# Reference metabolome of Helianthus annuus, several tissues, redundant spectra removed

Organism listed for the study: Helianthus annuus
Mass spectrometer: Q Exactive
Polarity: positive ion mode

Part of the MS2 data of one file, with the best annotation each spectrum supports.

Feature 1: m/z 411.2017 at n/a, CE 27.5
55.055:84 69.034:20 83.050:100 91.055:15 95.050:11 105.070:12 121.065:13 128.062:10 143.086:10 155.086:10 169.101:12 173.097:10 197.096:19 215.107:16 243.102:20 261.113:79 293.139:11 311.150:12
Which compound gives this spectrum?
C21H31O8+; most likely C21H30O8 as [M+H]+. No structure assigned. Likely class: Prenol lipids. Estimated probability 1.00.
Peak assignments: m/z 311.150 C16H23O6+ | m/z 293.139 C16H21O5+ | m/z 261.113 C15H17O4+ | m/z 215.107 C14H15O2+ | m/z 197.096 C14H13O+ | m/z 173.097 C12H13O+ | m/z 169.101 C13H13+ | m/z 155.086 C12H11+ | m/z 143.086 C11H11+ | m/z 121.065 C8H9O+ | m/z 105.070 C8H9+ | m/z 95.050 C6H7O+ | m/z 91.055 C7H7+ | m/z 83.050 C5H7O+ | m/z 69.034 C4H5O+ | m/z 55.055 C4H7+

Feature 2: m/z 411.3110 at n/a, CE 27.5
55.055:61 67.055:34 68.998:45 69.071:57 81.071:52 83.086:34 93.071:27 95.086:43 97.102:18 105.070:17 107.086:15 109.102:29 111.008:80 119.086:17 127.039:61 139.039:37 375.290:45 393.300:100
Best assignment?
C24H43O5+; most likely C24H42O5 as [M+H]+. No structure assigned. Likely class: Fatty Acyls. Estimated probability 1.00.
Peak assignments: m/z 393.300 C24H41O4+ (loss of H2O) | m/z 375.290 C24H39O3+ (loss of 2 H2O) | m/z 139.039 C7H7O3+ | m/z 127.039 C6H7O3+ | m/z 119.086 C9H11+ | m/z 111.008 C5H3O3+ | m/z 109.102 C8H13+ | m/z 107.086 C8H11+ | m/z 105.070 C8H9+ | m/z 97.102 C7H13+ | m/z 95.086 C7H11+ | m/z 93.071 C7H9+ | m/z 83.086 C6H11+ | m/z 81.071 C6H9+ | m/z 69.071 C5H9+ | m/z 68.998 C3HO2+ | m/z 67.055 C5H7+ | m/z 55.055 C4H7+

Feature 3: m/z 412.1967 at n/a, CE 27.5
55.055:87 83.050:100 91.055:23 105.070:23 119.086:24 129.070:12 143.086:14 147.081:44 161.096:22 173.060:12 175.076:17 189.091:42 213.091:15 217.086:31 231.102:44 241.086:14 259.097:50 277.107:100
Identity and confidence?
C20H30NO8+; most likely C20H26O8 as [M+NH4]+. No structure assigned. Estimated probability 0.99.
Peak assignments: m/z 277.107 C15H17O5+ | m/z 231.102 C14H15O3+ | m/z 217.086 C13H13O3+ | m/z 213.091 C14H13O2+ | m/z 189.091 C12H13O2+ | m/z 175.076 C11H11O2+ | m/z 173.060 C11H9O2+ | m/z 161.096 C11H13O+ | m/z 147.081 C10H11O+ | m/z 143.086 C11H11+ | m/z 129.070 C10H9+ | m/z 119.086 C9H11+ | m/z 105.070 C8H9+ | m/z 91.055 C7H7+ | m/z 83.050 C5H7O+ | m/z 55.055 C4H7+

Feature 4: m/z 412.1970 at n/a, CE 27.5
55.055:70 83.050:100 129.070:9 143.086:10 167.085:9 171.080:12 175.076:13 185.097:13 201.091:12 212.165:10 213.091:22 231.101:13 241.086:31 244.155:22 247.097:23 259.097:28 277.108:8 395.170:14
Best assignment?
Composition C20H30NO8+; not identified further. Likely class: Prenol lipids. Estimated probability 1.00.
Peak assignments: m/z 277.108 C15H17O5+ | m/z 247.097 C14H15O4+ | m/z 244.155 C12H22NO4+ | m/z 231.101 C14H15O3+ | m/z 213.091 C14H13O2+ | m/z 212.165 C12H22NO2+ | m/z 201.091 C13H13O2+ | m/z 185.097 C13H13O+ | m/z 175.076 C11H11O2+ | m/z 171.080 C12H11O+ | m/z 167.085 C13H11+ | m/z 143.086 C11H11+ | m/z 129.070 C10H9+ | m/z 83.050 C5H7O+ | m/z 55.055 C4H7+

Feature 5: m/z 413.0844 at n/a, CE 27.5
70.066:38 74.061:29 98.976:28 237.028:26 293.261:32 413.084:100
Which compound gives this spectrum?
Unassigned.

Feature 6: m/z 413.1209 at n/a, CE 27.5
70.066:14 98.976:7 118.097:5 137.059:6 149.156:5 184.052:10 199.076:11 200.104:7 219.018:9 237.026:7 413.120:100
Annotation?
No confident match or formula.

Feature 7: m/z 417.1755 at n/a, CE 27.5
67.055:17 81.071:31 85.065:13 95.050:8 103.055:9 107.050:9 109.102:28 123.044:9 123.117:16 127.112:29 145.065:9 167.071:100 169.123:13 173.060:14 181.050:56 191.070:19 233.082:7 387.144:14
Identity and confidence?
C19H29O10+; most likely C19H28O10 as [M+H]+. No structure assigned. Estimated probability 0.78.
Peak assignments: m/z 191.070 C11H11O3+ | m/z 181.050 C9H9O4+ | m/z 173.060 C11H9O2+ | m/z 169.123 C10H17O2+ | m/z 167.071 C9H11O3+ | m/z 145.065 C10H9O+ | m/z 127.112 C8H15O+ | m/z 123.117 C9H15+ | m/z 123.044 C7H7O2+ | m/z 109.102 C8H13+ | m/z 107.050 C7H7O+ | m/z 103.055 C8H7+ | m/z 95.050 C6H7O+ | m/z 85.065 C5H9O+ | m/z 81.071 C6H9+ | m/z 67.055 C5H7+

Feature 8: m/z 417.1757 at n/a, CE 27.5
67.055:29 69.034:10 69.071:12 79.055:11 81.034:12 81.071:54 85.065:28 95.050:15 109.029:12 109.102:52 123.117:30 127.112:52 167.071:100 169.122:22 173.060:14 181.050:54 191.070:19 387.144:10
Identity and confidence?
C19H29O10+; most likely C19H28O10 as [M+H]+. No structure assigned. Estimated probability 0.78.
Peak assignments: m/z 191.070 C11H11O3+ | m/z 181.050 C9H9O4+ | m/z 173.060 C11H9O2+ | m/z 169.122 C10H17O2+ | m/z 167.071 C9H11O3+ | m/z 127.112 C8H15O+ | m/z 123.117 C9H15+ | m/z 109.102 C8H13+ | m/z 109.029 C6H5O2+ | m/z 95.050 C6H7O+ | m/z 85.065 C5H9O+ | m/z 81.071 C6H9+ | m/z 81.034 C5H5O+ | m/z 79.055 C6H7+ | m/z 69.071 C5H9+ | m/z 69.034 C4H5O+ | m/z 67.055 C5H7+

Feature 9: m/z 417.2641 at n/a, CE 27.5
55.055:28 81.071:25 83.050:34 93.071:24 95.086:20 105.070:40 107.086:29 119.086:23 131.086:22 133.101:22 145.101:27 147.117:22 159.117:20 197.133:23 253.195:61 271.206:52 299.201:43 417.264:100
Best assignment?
Composition C25H37O5+; not identified further. Likely class: Prenol lipids. Estimated probability 0.99.
Peak assignments: m/z 417.264 precursor | m/z 299.201 C20H27O2+ | m/z 271.206 C19H27O+ | m/z 253.195 C19H25+ | m/z 197.133 C15H17+ | m/z 159.117 C12H15+ | m/z 147.117 C11H15+ | m/z 145.101 C11H13+ | m/z 133.101 C10H13+ | m/z 131.086 C10H11+ | m/z 119.086 C9H11+ | m/z 107.086 C8H11+ | m/z 105.070 C8H9+ | m/z 95.086 C7H11+ | m/z 93.071 C7H9+ | m/z 83.050 C5H7O+ | m/z 81.071 C6H9+ | m/z 55.055 C4H7+

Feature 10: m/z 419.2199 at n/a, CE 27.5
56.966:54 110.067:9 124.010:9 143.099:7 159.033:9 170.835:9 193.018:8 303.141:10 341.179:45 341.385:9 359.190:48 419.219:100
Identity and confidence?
No annotation.

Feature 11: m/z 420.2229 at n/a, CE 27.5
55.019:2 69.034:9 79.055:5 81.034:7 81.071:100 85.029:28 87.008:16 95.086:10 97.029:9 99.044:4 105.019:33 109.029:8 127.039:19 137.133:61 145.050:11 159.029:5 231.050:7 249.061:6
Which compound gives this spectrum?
C19H34NO9+; most likely C19H30O9 as [M+NH4]+. No structure assigned. Estimated probability 0.97.
Possible structures for C19H30O9 [M+NH4]+ (probability): C=CC(C)(CCC=C(C)C)OC1OC(COC(=O)CC(=O)O)C(O)C(O)C1O: 0.44 | CC(C)=CCCC(C)=CCOC1OC(COC(=O)CC(=O)O)C(O)C(O)C1O: 0.33 | other: 0.23
Peak assignments: m/z 249.061 C9H13O8+ | m/z 231.050 C9H11O7+ | m/z 159.029 C6H7O5+ | m/z 145.050 C6H9O4+ | m/z 137.133 C10H17+ | m/z 127.039 C6H7O3+ | m/z 109.029 C6H5O2+ | m/z 105.019 C3H5O4+ | m/z 97.029 C5H5O2+ | m/z 95.086 C7H11+ | m/z 87.008 C3H3O3+ | m/z 85.029 C4H5O2+ | m/z 81.071 C6H9+ | m/z 81.034 C5H5O+ | m/z 79.055 C6H7+ | m/z 69.034 C4H5O+

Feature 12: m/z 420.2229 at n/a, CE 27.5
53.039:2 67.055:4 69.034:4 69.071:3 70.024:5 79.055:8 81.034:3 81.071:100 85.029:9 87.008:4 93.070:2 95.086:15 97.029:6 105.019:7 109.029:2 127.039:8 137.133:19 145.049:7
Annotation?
C19H34NO9+; most likely C19H30O9 as [M+NH4]+. No structure assigned. Estimated probability 0.97.
Possible structures for C19H30O9 [M+NH4]+ (probability): C=CC(C)(CCC=C(C)C)OC1OC(COC(=O)CC(=O)O)C(O)C(O)C1O: 0.44 | CC(C)=CCCC(C)=CCOC1OC(COC(=O)CC(=O)O)C(O)C(O)C1O: 0.33 | other: 0.23
Peak assignments: m/z 145.049 C6H9O4+ | m/z 137.133 C10H17+ | m/z 127.039 C6H7O3+ | m/z 105.019 C3H5O4+ | m/z 97.029 C5H5O2+ | m/z 95.086 C7H11+ | m/z 87.008 C3H3O3+ | m/z 85.029 C4H5O2+ | m/z 81.071 C6H9+ | m/z 79.055 C6H7+

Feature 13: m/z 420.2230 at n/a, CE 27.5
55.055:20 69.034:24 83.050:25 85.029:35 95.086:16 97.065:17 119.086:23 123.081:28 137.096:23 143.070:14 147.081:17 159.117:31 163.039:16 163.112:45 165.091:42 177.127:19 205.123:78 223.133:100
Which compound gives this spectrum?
Composition C19H34NO9+; not identified further. Estimated probability 1.00.
Peak assignments: m/z 223.133 C13H19O3+ | m/z 205.123 C13H17O2+ | m/z 177.127 C12H17O+ | m/z 165.091 C10H13O2+ | m/z 163.112 C11H15O+ | m/z 163.039 C9H7O3+ | m/z 159.117 C12H15+ | m/z 147.081 C10H11O+ | m/z 143.070 C7H11O3+ | m/z 137.096 C9H13O+ | m/z 123.081 C8H11O+ | m/z 119.086 C9H11+ | m/z 97.065 C6H9O+ | m/z 95.086 C7H11+ | m/z 85.029 C4H5O2+ | m/z 83.050 C5H7O+ | m/z 69.034 C4H5O+ | m/z 55.055 C4H7+

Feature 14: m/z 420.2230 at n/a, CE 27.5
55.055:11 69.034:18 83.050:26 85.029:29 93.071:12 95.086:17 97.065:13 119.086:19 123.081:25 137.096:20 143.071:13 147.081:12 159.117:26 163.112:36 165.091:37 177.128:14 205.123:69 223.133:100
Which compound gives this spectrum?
C19H34NO9+; most likely C19H30O9 as [M+NH4]+. No structure assigned. Estimated probability 0.97.
Peak assignments: m/z 223.133 C13H19O3+ | m/z 205.123 C13H17O2+ | m/z 177.128 C12H17O+ | m/z 165.091 C10H13O2+ | m/z 163.112 C11H15O+ | m/z 159.117 C12H15+ | m/z 147.081 C10H11O+ | m/z 143.071 C7H11O3+ | m/z 137.096 C9H13O+ | m/z 123.081 C8H11O+ | m/z 119.086 C9H11+ | m/z 97.065 C6H9O+ | m/z 95.086 C7H11+ | m/z 93.071 C7H9+ | m/z 85.029 C4H5O2+ | m/z 83.050 C5H7O+ | m/z 69.034 C4H5O+ | m/z 55.055 C4H7+

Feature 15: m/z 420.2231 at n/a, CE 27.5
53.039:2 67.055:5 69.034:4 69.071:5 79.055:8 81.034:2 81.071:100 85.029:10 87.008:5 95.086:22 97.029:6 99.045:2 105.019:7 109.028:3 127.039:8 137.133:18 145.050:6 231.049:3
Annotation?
C19H34NO9+; most likely C19H30O9 as [M+NH4]+. No structure assigned. Estimated probability 0.99.
Possible structures for C19H30O9 [M+NH4]+ (probability): CC(C)=CCCC(C)=CCOC1OC(COC(=O)CC(=O)O)C(O)C(O)C1O: 0.20 | C=CC(C)(CCC=C(C)C)OC1OC(COC(=O)CC(=O)O)C(O)C(O)C1O: 0.16 | other: 0.64
Peak assignments: m/z 145.050 C6H9O4+ | m/z 137.133 C10H17+ | m/z 127.039 C6H7O3+ | m/z 105.019 C3H5O4+ | m/z 97.029 C5H5O2+ | m/z 95.086 C7H11+ | m/z 87.008 C3H3O3+ | m/z 85.029 C4H5O2+ | m/z 81.071 C6H9+ | m/z 79.055 C6H7+ | m/z 69.071 C5H9+ | m/z 69.034 C4H5O+ | m/z 67.055 C5H7+

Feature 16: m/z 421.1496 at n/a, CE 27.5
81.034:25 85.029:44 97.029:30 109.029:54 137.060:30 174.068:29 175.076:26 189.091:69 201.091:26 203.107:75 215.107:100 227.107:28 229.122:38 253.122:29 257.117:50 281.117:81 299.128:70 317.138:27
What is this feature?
Composition C21H25O9+; not identified further. Estimated probability 0.92.
Peak assignments: m/z 299.128 C18H19O4+ | m/z 281.117 C18H17O3+ | m/z 257.117 C16H17O3+ | m/z 253.122 C17H17O2+ | m/z 229.122 C15H17O2+ | m/z 227.107 C15H15O2+ | m/z 215.107 C14H15O2+ | m/z 203.107 C13H15O2+ | m/z 201.091 C13H13O2+ | m/z 189.091 C12H13O2+ | m/z 175.076 C11H11O2+ | m/z 174.068 C11H10O2+• | m/z 137.060 C8H9O2+ | m/z 109.029 C6H5O2+ | m/z 97.029 C5H5O2+ | m/z 85.029 C4H5O2+ | m/z 81.034 C5H5O+

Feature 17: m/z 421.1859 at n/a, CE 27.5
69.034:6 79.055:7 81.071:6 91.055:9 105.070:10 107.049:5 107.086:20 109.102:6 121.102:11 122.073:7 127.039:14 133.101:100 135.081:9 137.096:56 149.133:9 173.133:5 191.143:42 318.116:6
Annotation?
Composition C22H29O8+; not identified further. Estimated probability 0.93.
Peak assignments: m/z 191.143 C13H19O+ | m/z 173.133 C13H17+ | m/z 149.133 C11H17+ | m/z 137.096 C9H13O+ | m/z 135.081 C9H11O+ | m/z 133.101 C10H13+ | m/z 127.039 C6H7O3+ | m/z 121.102 C9H13+ | m/z 109.102 C8H13+ | m/z 107.086 C8H11+ | m/z 107.049 C7H7O+ | m/z 105.070 C8H9+ | m/z 91.055 C7H7+ | m/z 81.071 C6H9+ | m/z 79.055 C6H7+ | m/z 69.034 C4H5O+

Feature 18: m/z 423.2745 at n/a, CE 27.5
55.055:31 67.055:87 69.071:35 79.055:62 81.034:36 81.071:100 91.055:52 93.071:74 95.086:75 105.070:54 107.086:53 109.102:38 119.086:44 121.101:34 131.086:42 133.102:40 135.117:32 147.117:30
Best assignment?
Composition C24H39O6+; not identified further. Estimated probability 0.99.
Peak assignments: m/z 147.117 C11H15+ | m/z 135.117 C10H15+ | m/z 133.102 C10H13+ | m/z 131.086 C10H11+ | m/z 121.101 C9H13+ | m/z 119.086 C9H11+ | m/z 109.102 C8H13+ | m/z 107.086 C8H11+ | m/z 105.070 C8H9+ | m/z 95.086 C7H11+ | m/z 93.071 C7H9+ | m/z 91.055 C7H7+ | m/z 81.071 C6H9+ | m/z 81.034 C5H5O+ | m/z 79.055 C6H7+ | m/z 69.071 C5H9+ | m/z 67.055 C5H7+ | m/z 55.055 C4H7+

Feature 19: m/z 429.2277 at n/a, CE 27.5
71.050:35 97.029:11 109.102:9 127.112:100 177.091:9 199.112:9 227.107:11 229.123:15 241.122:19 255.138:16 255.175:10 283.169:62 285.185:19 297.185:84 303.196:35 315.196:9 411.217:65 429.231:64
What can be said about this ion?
Not annotated.

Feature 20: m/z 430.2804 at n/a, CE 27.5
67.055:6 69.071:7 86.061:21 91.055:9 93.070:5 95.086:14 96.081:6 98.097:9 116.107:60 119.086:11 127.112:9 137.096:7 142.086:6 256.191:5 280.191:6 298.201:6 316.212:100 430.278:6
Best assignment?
C22H40NO7+; most likely C22H39NO7 as [M+H]+. No structure assigned. Estimated probability 0.88.
Peak assignments: m/z 430.278 precursor | m/z 316.212 C16H30NO5+ | m/z 298.201 C16H28NO4+ | m/z 280.191 C16H26NO3+ | m/z 256.191 C14H26NO3+ | m/z 142.086 C7H12NO2+ | m/z 137.096 C9H13O+ | m/z 127.112 C8H15O+ | m/z 119.086 C9H11+ | m/z 116.107 C6H14NO+ | m/z 98.097 C6H12N+ | m/z 96.081 C6H10N+ | m/z 95.086 C7H11+ | m/z 93.070 C7H9+ | m/z 91.055 C7H7+ | m/z 86.061 C4H8NO+ | m/z 69.071 C5H9+ | m/z 67.055 C5H7+
